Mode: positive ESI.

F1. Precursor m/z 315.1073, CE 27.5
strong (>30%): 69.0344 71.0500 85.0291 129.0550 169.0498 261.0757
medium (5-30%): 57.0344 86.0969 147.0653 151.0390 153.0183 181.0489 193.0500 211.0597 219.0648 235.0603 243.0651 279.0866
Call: Ion formula C14H19O8+; adduct and structure open.
Assigned peaks: 57.0344 = C3H5O+ | 69.0344 = C4H5O+ | 71.0500 = C4H7O+ | 85.0291 = C4H5O2+ | 129.0550 = C6H9O3+ | 147.0653 = C6H11O4+ | 151.0390 = C8H7O3+ | 153.0183 = C7H5O4+ | 169.0498 = C8H9O4+ | 193.0500 = C10H9O4+ | 211.0597 = C10H11O5+ | 219.0648 = C12H11O4+ (C2H8O4 lost) | 235.0603 = C12H11O5+ (C2H8O3 lost) | 243.0651 = C14H11O4+ (H8O4 lost) | 261.0757 = C14H13O5+ (3 H2O lost) | 279.0866 = C14H15O6+ (2 H2O lost)

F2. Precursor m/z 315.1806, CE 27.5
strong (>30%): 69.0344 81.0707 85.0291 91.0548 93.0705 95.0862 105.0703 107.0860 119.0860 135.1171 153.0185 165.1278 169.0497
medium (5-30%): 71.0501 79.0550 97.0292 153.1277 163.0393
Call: Level 4: C16H26O6 | [M+H]+.
Assigned peaks: 69.0344 = C4H5O+ | 71.0501 = C4H7O+ | 79.0550 = C6H7+ | 81.0707 = C6H9+ | 85.0291 = C4H5O2+ | 91.0548 = C7H7+ | 93.0705 = C7H9+ | 95.0862 = C7H11+ | 97.0292 = C5H5O2+ | 105.0703 = C8H9+ | 107.0860 = C8H11+ | 119.0860 = C9H11+ | 135.1171 = C10H15+ | 153.0185 = C7H5O4+ | 153.1277 = C10H17O+ | 163.0393 = C9H7O3+ | 165.1278 = C11H17O+ | 169.0497 = C8H9O4+

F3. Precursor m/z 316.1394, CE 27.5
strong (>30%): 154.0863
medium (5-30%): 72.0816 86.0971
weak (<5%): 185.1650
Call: Ion C14H22NO7+, likely [M+H]+ of C14H21NO7; structure open.
Assigned peaks: 72.0816 = C4H10N+ | 86.0971 = C5H12N+ | 154.0863 = C8H12NO2+

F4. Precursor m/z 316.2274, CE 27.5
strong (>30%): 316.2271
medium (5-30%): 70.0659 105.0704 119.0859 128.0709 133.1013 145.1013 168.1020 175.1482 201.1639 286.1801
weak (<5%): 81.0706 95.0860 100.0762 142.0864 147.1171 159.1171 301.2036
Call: Ion formula C20H30NO2+; adduct and structure open.
Assigned peaks: 70.0659 = C4H8N+ | 81.0706 = C6H9+ | 95.0860 = C7H11+ | 100.0762 = C5H10NO+ | 105.0704 = C8H9+ | 119.0859 = C9H11+ | 128.0709 = C6H10NO2+ | 133.1013 = C10H13+ | 142.0864 = C7H12NO2+ | 145.1013 = C11H13+ | 147.1171 = C11H15+ | 159.1171 = C12H15+ | 168.1020 = C9H14NO2+ | 175.1482 = C13H19+ | 201.1639 = C15H21+ | 286.1801 = C18H24NO2+ (C2H6 lost) | 301.2036 = C19H27NO2+• | 316.2271 = precursor

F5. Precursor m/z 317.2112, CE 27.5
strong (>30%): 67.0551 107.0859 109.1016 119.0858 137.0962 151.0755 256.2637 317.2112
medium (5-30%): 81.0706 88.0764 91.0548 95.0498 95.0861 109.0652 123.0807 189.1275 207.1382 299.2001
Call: Formula only (level 4): ion C20H29O3+; adduct uncertain.
Assigned peaks: 67.0551 = C5H7+ | 81.0706 = C6H9+ | 91.0548 = C7H7+ | 95.0498 = C6H7O+ | 95.0861 = C7H11+ | 107.0859 = C8H11+ | 109.0652 = C7H9O+ | 109.1016 = C8H13+ | 119.0858 = C9H11+ | 123.0807 = C8H11O+ | 137.0962 = C9H13O+ | 151.0755 = C9H11O2+ | 189.1275 = C13H17O+ | 207.1382 = C13H19O2+ | 299.2001 = C20H27O2+ (H2O lost) | 317.2112 = precursor

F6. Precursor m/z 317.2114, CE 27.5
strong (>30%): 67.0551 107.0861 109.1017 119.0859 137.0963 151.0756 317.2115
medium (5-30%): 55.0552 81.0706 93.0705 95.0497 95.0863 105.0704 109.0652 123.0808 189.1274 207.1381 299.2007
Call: Ion C20H29O3+, likely [M+H]+ of C20H28O3; structure open.
Candidates for C20H28O3 [M+H]+, with the chance of each: hydroxyretinoate, CC(C=CC1=C(C)C(O)CCC1(C)C)=CC=CC(C)=CC(=O)O: 18% | CC(C=CC1=C(C)C(=O)C(O)CC1(C)C)=CC=CC(C)=CCO: 7% | CC(C=CC=C(C)C=CC(=O)C1(C)CC(O)CC1(C)C)=CC=O: 5% | CC(C=CC=C(C)C=CC12OC1(C)CC(O)CC2(C)C)=CC=O (in silico): 3% | something else: 67%
Assigned peaks: 55.0552 = C4H7+ | 67.0551 = C5H7+ | 81.0706 = C6H9+ | 93.0705 = C7H9+ | 95.0497 = C6H7O+ | 95.0863 = C7H11+ | 105.0704 = C8H9+ | 107.0861 = C8H11+ | 109.0652 = C7H9O+ | 109.1017 = C8H13+ | 119.0859 = C9H11+ | 123.0808 = C8H11O+ | 137.0963 = C9H13O+ | 151.0756 = C9H11O2+ | 189.1274 = C13H17O+ | 207.1381 = C13H19O2+ | 299.2007 = C20H27O2+ (H2O lost) | 317.2115 = precursor

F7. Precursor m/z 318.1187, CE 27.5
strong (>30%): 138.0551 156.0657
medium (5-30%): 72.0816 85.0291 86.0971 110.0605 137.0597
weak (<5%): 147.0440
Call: Ion formula C13H20NO8+; adduct and structure open.
Assigned peaks: 72.0816 = C4H10N+ | 85.0291 = C4H5O2+ | 86.0971 = C5H12N+ | 110.0605 = C6H8NO+ | 137.0597 = C8H9O2+ | 138.0551 = C7H8NO2+ | 147.0440 = C9H7O2+ | 156.0657 = C7H10NO3+

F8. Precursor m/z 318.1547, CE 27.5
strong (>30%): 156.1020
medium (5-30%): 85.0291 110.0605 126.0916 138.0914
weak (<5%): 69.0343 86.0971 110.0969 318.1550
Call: Ion C14H24NO7+, likely [M+H]+ of C14H23NO7; structure open.
Assigned peaks: 85.0291 = C4H5O2+ | 86.0971 = C5H12N+ | 110.0605 = C6H8NO+ | 126.0916 = C7H12NO+ | 138.0914 = C8H12NO+ | 156.1020 = C8H14NO2+ | 318.1550 = precursor

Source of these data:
Species named by the depositors: Pleuropterus multiflorus
Acquired on: Q Exactive
Data set: Reference metabolome of Pleuropterus multiflorus, several tissues, redundant spectra removed
